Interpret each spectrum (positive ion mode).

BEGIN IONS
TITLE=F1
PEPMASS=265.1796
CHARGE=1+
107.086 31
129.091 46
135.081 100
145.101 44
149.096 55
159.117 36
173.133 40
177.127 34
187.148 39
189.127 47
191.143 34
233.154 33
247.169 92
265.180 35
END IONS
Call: The ion is C16H25O3+. It comes off at 9.5 min.
Fragment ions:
- m/z 107.086 C8H11+
- m/z 129.091 C7H13O2+
- m/z 135.081 C9H11O+
- m/z 145.101 C11H13+
- m/z 149.096 C10H13O+
- m/z 159.117 C12H15+
- m/z 173.133 C13H17+ loss of C3H8O3
- m/z 177.127 C12H17O+ loss of C4H8O2
- m/z 187.148 C14H19+ loss of C2H6O3
- m/z 189.127 C13H17O+ loss of C3H8O2
- m/z 191.143 C13H19O+ loss of C3H6O2
- m/z 233.154 C15H21O2+ loss of CH4O
- m/z 247.169 C16H23O2+ loss of H2O
- m/z 265.180 C16H25O3+ precursor

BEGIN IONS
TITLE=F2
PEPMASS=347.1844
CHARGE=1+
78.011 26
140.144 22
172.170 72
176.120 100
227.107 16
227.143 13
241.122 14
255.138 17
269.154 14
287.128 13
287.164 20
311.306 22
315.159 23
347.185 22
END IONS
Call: The ion is C20H27O5+. It comes off at 9.5 min.
Fragment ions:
- m/z 176.120 C12H16O+•
- m/z 227.107 C15H15O2+
- m/z 227.143 C16H19O+
- m/z 241.122 C16H17O2+
- m/z 255.138 C17H19O2+ loss of C3H8O3
- m/z 269.154 C18H21O2+ loss of C2H6O3
- m/z 287.128 C17H19O4+ loss of C3H8O
- m/z 287.164 C18H23O3+ loss of C2H4O2
- m/z 315.159 C19H23O4+ loss of CH4O
- m/z 347.185 C20H27O5+ precursor

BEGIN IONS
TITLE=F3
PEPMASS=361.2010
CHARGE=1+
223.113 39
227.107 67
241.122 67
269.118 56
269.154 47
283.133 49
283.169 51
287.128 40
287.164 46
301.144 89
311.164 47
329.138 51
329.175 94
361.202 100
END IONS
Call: The ion is C21H29O5+. It comes off at 9.3 min.
Fragment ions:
- m/z 227.107 C15H15O2+
- m/z 241.122 C16H17O2+
- m/z 269.154 C18H21O2+ loss of C3H8O3
- m/z 283.133 C18H19O3+ loss of C3H10O2
- m/z 283.169 C19H23O2+ loss of C2H6O3
- m/z 287.128 C17H19O4+ loss of C4H10O
- m/z 287.164 C18H23O3+ loss of C3H6O2
- m/z 301.144 C18H21O4+ loss of C3H8O
- m/z 311.164 C20H23O3+ loss of CH6O2
- m/z 329.175 C20H25O4+ loss of CH4O
- m/z 361.202 C21H29O5+ precursor

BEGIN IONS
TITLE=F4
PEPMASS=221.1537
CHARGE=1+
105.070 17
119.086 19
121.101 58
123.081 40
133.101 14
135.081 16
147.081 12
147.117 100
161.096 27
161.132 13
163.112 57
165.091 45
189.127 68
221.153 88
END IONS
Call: The ion is C14H21O2+. It comes off at 8.9 min.
Fragment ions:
- m/z 105.070 C8H9+
- m/z 119.086 C9H11+
- m/z 121.101 C9H13+
- m/z 123.081 C8H11O+ loss of C6H10O
- m/z 133.101 C10H13+ loss of C4H8O2
- m/z 135.081 C9H11O+ loss of C5H10O
- m/z 147.081 C10H11O+ loss of C4H10O
- m/z 147.117 C11H15+ loss of C3H6O2
- m/z 161.096 C11H13O+ loss of C3H8O
- m/z 161.132 C12H17+ loss of C2H4O2
- m/z 163.112 C11H15O+ loss of C3H6O
- m/z 165.091 C10H13O2+ loss of C4H8
- m/z 189.127 C13H17O+ loss of CH4O
- m/z 221.153 C14H21O2+ precursor

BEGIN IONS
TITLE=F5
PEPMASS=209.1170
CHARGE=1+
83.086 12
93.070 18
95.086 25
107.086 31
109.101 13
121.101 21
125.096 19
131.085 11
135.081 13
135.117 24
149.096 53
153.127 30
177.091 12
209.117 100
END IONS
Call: The ion is C12H17O3+. It comes off at 9.5 min.
Fragment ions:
- m/z 83.086 C6H11+
- m/z 93.070 C7H9+
- m/z 95.086 C7H11+
- m/z 107.086 C8H11+
- m/z 109.101 C8H13+
- m/z 121.101 C9H13+ loss of C3H4O3
- m/z 125.096 C8H13O+ loss of C4H4O2
- m/z 131.085 C10H11+ loss of C2H6O3
- m/z 135.081 C9H11O+ loss of C3H6O2
- m/z 135.117 C10H15+ loss of C2H2O3
- m/z 149.096 C10H13O+ loss of C2H4O2
- m/z 153.127 C10H17O+ loss of C2O2
- m/z 177.091 C11H13O2+ loss of CH4O
- m/z 209.117 C12H17O3+ precursor

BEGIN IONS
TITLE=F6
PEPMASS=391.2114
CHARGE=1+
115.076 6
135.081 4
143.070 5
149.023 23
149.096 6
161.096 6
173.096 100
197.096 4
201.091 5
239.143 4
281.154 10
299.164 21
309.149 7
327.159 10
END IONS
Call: The ion is C22H31O6+. It comes off at 8.9 min.
Fragment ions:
- m/z 115.076 C6H11O2+
- m/z 135.081 C9H11O+
- m/z 143.070 C7H11O3+
- m/z 149.023 C8H5O3+
- m/z 149.096 C10H13O+
- m/z 161.096 C11H13O+
- m/z 173.096 C12H13O+
- m/z 197.096 C14H13O+
- m/z 201.091 C13H13O2+
- m/z 239.143 C17H19O+
- m/z 281.154 C19H21O2+
- m/z 309.149 C20H21O3+ loss of C2H10O3
- m/z 327.159 C20H23O4+ loss of C2H8O2

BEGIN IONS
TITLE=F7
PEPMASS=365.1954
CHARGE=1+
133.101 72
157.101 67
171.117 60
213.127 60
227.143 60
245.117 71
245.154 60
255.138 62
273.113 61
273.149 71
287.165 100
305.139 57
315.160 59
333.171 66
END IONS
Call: The ion is C20H29O6+. It comes off at 9.4 min.
Fragment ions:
- m/z 133.101 C10H13+
- m/z 157.101 C12H13+
- m/z 171.117 C13H15+
- m/z 213.127 C15H17O+
- m/z 227.143 C16H19O+
- m/z 245.154 C16H21O2+
- m/z 255.138 C17H19O2+
- m/z 273.149 C17H21O3+ loss of C3H8O3
- m/z 287.165 C18H23O3+ loss of C2H6O3
- m/z 305.139 C17H21O5+ loss of C3H8O
- m/z 315.160 C19H23O4+ loss of CH6O2
- m/z 333.171 C19H25O5+ loss of CH4O

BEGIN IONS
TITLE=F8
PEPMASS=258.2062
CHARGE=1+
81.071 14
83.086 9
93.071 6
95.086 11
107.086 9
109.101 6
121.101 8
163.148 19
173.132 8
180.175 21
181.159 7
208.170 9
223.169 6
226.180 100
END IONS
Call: The ion is C14H28NO3+. Likely class: Fatty Acyls. It comes off at 9.1 min.
Fragment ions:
- m/z 81.071 C6H9+
- m/z 83.086 C6H11+
- m/z 93.071 C7H9+
- m/z 95.086 C7H11+
- m/z 107.086 C8H11+
- m/z 109.101 C8H13+
- m/z 121.101 C9H13+
- m/z 163.148 C12H19+ loss of C2H9NO3
- m/z 173.132 C13H17+ loss of CH11NO3
- m/z 180.175 C12H22N+ loss of C2H6O3
- m/z 181.159 C12H21O+ loss of C2H7NO2
- m/z 208.170 C13H22NO+ loss of CH6O2
- m/z 223.169 C14H23O2+ loss of H2O + NH3
- m/z 226.180 C13H24NO2+ loss of CH4O

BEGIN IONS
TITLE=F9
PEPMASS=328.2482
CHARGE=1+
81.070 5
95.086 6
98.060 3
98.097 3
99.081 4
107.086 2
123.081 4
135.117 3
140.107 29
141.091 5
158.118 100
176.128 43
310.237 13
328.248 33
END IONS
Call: [M+H]+ of C18H33NO4; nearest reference CC(C)CC1NC(=O)CCCCCCCC(C)OC(=O)CC1O, or a close isomer. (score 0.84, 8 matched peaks). It comes off at 8.9 min.
Fragment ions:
- m/z 107.086 C8H11+
- m/z 123.081 C8H11O+
- m/z 135.117 C10H15+
- m/z 140.107 C8H14NO+
- m/z 158.118 C8H16NO2+
- m/z 176.128 C8H18NO3+
- m/z 310.237 C18H32NO3+ loss of H2O
- m/z 328.248 C18H34NO4+ precursor

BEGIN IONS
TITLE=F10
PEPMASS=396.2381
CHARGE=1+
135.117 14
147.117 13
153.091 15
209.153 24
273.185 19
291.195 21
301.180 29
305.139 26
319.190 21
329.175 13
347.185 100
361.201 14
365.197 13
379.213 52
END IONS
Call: Likely formula C21H30O6 ([M+NH4]+, ion C21H34NO6+). It comes off at 9.3 min.
Fragment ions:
- m/z 135.117 C10H15+
- m/z 147.117 C11H15+
- m/z 153.091 C9H13O2+
- m/z 209.153 C13H21O2+
- m/z 273.185 C18H25O2+
- m/z 301.180 C19H25O3+ loss of C2H9NO3
- m/z 319.190 C19H27O4+ loss of C2H7NO2
- m/z 329.175 C20H25O4+ loss of CH9NO2
- m/z 347.185 C20H27O5+ loss of CH7NO
- m/z 361.201 C21H29O5+ loss of H2O + NH3
- m/z 365.197 C20H29O6+ loss of CH5N
- m/z 379.213 C21H31O6+ loss of NH3

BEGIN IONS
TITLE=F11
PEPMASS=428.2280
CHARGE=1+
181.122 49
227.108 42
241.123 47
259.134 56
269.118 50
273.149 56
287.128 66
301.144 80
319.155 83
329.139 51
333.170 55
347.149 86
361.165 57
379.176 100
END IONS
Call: Likely formula C21H30O8 ([M+NH4]+, ion C21H34NO8+). It comes off at 9.3 min.
Fragment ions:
- m/z 181.122 C11H17O2+
- m/z 227.108 C15H15O2+
- m/z 301.144 C18H21O4+
- m/z 319.155 C18H23O5+
- m/z 329.139 C19H21O5+ loss of C2H13NO3
- m/z 333.170 C19H25O5+ loss of C2H9NO3
- m/z 347.149 C19H23O6+ loss of C2H11NO2
- m/z 361.165 C20H25O6+ loss of CH9NO2
- m/z 379.176 C20H27O7+ loss of CH7NO

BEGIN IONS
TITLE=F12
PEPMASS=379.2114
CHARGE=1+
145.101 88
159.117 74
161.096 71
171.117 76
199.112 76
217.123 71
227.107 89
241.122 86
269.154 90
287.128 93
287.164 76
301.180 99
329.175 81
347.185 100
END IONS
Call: Not annotated. It comes off at 9.5 min.

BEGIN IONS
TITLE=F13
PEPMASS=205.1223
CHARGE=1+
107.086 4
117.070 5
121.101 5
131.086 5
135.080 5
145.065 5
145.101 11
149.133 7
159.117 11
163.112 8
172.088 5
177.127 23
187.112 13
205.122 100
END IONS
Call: The ion is C13H17O2+. It comes off at 9.2 min.
Fragment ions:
- m/z 107.086 C8H11+ loss of C5H6O2
- m/z 117.070 C9H9+ loss of C4H8O2
- m/z 121.101 C9H13+ loss of C4H4O2
- m/z 131.086 C10H11+ loss of C3H6O2
- m/z 135.080 C9H11O+ loss of C4H6O
- m/z 145.065 C10H9O+ loss of C3H8O
- m/z 145.101 C11H13+ loss of C2H4O2
- m/z 149.133 C11H17+ loss of C2O2
- m/z 159.117 C12H15+ loss of CH2O2
- m/z 163.112 C11H15O+ loss of C2H2O
- m/z 172.088 C12H12O+•
- m/z 177.127 C12H17O+ loss of CO
- m/z 187.112 C13H15O+ loss of H2O
- m/z 205.122 C13H17O2+ precursor

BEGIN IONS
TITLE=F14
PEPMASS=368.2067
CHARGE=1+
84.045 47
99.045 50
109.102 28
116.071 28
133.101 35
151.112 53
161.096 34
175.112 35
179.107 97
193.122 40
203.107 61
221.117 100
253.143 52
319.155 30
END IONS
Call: The ion is C19H30NO6+. It comes off at 9.1 min.
Fragment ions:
- m/z 99.045 C5H7O2+
- m/z 109.102 C8H13+
- m/z 133.101 C10H13+
- m/z 151.112 C10H15O+
- m/z 161.096 C11H13O+
- m/z 175.112 C12H15O+
- m/z 179.107 C11H15O2+
- m/z 193.122 C12H17O2+
- m/z 203.107 C13H15O2+
- m/z 221.117 C13H17O3+
- m/z 253.143 C14H21O4+
- m/z 319.155 C18H23O5+ loss of CH7NO

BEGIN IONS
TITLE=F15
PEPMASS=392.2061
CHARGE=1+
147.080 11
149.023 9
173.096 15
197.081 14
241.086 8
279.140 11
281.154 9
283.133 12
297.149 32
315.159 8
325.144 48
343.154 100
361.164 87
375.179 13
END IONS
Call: Likely formula C21H26O6 ([M+NH4]+, ion C21H30NO6+). It comes off at 9.2 min.
Fragment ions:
- m/z 147.080 C10H11O+
- m/z 149.023 C8H5O3+
- m/z 173.096 C12H13O+
- m/z 197.081 C10H13O4+
- m/z 281.154 C19H21O2+
- m/z 283.133 C18H19O3+
- m/z 297.149 C19H21O3+ loss of C2H9NO3
- m/z 315.159 C19H23O4+ loss of C2H7NO2
- m/z 325.144 C20H21O4+ loss of CH9NO2
- m/z 343.154 C20H23O5+ loss of CH7NO
- m/z 361.164 C20H25O6+ loss of CH5N

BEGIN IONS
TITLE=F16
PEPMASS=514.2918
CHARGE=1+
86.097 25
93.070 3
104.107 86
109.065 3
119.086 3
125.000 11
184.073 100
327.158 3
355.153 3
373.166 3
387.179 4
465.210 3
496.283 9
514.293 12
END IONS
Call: lysophosphatidylcholine; LPC 18:5; C26H44NO7P; [M+H]+. It comes off at 9.4 min.
Fragment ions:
- m/z 86.097 C5H12N+
- m/z 104.107 C5H14NO+
- m/z 125.000 C2H6O4P+
- m/z 184.073 C5H15NO4P+
- m/z 496.283 C26H43NO6P+ loss of H2O
- m/z 514.293 C26H45NO7P+ precursor

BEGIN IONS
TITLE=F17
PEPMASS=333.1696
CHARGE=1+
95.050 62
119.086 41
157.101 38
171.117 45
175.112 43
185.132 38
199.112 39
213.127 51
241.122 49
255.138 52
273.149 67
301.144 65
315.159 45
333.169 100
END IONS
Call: The ion is C19H25O5+. It comes off at 9.1 min.
Fragment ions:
- m/z 95.050 C6H7O+
- m/z 119.086 C9H11+
- m/z 157.101 C12H13+
- m/z 171.117 C13H15+
- m/z 175.112 C12H15O+
- m/z 185.132 C14H17+
- m/z 199.112 C14H15O+
- m/z 213.127 C15H17O+
- m/z 241.122 C16H17O2+ loss of C3H8O3
- m/z 255.138 C17H19O2+ loss of C2H6O3
- m/z 273.149 C17H21O3+ loss of C2H4O2
- m/z 301.144 C18H21O4+ loss of CH4O
- m/z 333.169 C19H25O5+ precursor

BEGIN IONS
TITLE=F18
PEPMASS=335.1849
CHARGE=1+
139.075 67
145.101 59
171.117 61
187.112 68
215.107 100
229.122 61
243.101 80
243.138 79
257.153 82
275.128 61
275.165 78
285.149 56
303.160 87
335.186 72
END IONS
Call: The ion is C19H27O5+. It comes off at 9.4 min.
Fragment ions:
- m/z 139.075 C8H11O2+
- m/z 145.101 C11H13+
- m/z 171.117 C13H15+
- m/z 187.112 C13H15O+
- m/z 215.107 C14H15O2+
- m/z 229.122 C15H17O2+
- m/z 243.138 C16H19O2+ loss of C3H8O3
- m/z 257.153 C17H21O2+ loss of C2H6O3
- m/z 275.128 C16H19O4+ loss of C3H8O
- m/z 275.165 C17H23O3+ loss of C2H4O2
- m/z 285.149 C18H21O3+ loss of CH6O2
- m/z 303.160 C18H23O4+ loss of CH4O
- m/z 335.186 C19H27O5+ precursor

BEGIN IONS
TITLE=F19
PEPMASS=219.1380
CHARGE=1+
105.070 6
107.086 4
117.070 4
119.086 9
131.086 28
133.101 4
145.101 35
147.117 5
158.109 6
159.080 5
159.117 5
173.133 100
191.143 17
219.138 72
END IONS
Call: The ion is C14H19O2+. It comes off at 9.6 min.
Fragment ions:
- m/z 105.070 C8H9+
- m/z 107.086 C8H11+
- m/z 119.086 C9H11+
- m/z 131.086 C10H11+ loss of C4H8O2
- m/z 133.101 C10H13+ loss of C4H6O2
- m/z 145.101 C11H13+ loss of C3H6O2
- m/z 147.117 C11H15+ loss of C3H4O2
- m/z 159.080 C11H11O+ loss of C3H8O
- m/z 159.117 C12H15+ loss of C2H4O2
- m/z 173.133 C13H17+ loss of CH2O2
- m/z 191.143 C13H19O+ loss of CO
- m/z 219.138 C14H19O2+ precursor

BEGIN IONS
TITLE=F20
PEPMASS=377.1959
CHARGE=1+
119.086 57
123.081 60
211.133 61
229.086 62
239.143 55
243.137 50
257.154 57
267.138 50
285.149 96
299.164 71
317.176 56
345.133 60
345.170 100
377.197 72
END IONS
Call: The ion is C21H29O6+. It comes off at 9.3 min.
Fragment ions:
- m/z 119.086 C9H11+
- m/z 123.081 C8H11O+
- m/z 211.133 C12H19O3+
- m/z 229.086 C14H13O3+
- m/z 239.143 C17H19O+
- m/z 257.154 C17H21O2+
- m/z 267.138 C18H19O2+
- m/z 285.149 C18H21O3+ loss of C3H8O3
- m/z 299.164 C19H23O3+ loss of C2H6O3
- m/z 317.176 C19H25O4+ loss of C2H4O2
- m/z 345.170 C20H25O5+ loss of CH4O
- m/z 377.197 C21H29O6+ precursor

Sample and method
Source given for the study: environmental samples
MS platform: Q Exactive
Preparation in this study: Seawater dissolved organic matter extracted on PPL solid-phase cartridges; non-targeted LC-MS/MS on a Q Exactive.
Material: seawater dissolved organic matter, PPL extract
Extract: PPL solid-phase extraction
Setting: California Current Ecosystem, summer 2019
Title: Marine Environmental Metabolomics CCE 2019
